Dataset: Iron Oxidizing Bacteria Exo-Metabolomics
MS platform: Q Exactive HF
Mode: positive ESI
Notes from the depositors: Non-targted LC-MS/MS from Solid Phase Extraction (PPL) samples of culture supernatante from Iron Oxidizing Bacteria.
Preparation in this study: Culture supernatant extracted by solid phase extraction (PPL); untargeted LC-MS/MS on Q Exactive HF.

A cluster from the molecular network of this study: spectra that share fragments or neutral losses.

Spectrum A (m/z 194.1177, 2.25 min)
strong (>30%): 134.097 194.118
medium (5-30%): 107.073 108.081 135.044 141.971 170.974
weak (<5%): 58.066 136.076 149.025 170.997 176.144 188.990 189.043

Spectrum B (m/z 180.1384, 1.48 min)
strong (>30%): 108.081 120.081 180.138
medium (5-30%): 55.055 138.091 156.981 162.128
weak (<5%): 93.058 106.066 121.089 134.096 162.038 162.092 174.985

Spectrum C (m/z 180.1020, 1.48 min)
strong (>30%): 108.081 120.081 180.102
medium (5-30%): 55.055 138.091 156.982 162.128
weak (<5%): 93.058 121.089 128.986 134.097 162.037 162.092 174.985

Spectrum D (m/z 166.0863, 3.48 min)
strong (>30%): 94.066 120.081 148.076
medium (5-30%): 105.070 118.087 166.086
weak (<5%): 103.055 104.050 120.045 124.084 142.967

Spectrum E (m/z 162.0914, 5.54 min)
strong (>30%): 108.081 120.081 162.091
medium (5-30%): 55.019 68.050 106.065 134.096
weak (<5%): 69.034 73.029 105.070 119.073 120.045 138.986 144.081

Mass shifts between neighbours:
D to C: +14.016, +CH2
E to C: +18.011, +H2O
C to A: +14.016, +CH2
E to B: +18.047, +CH6

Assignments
D: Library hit: 2-Hydroxy-N-phenylpropanamide; C9H11NO2; [M+H]+; CC(O)C(=O)Nc1ccccc1.
C: C10H14NO2+; most likely C10H13NO2 as [M+H]+. No structure assigned.
E: Ion formula C10H12NO+; adduct and structure open.
A: C11H16NO2+; most likely C11H15NO2 as [M+H]+. No structure assigned.
B: Ion formula C11H18NO+; adduct and structure open.
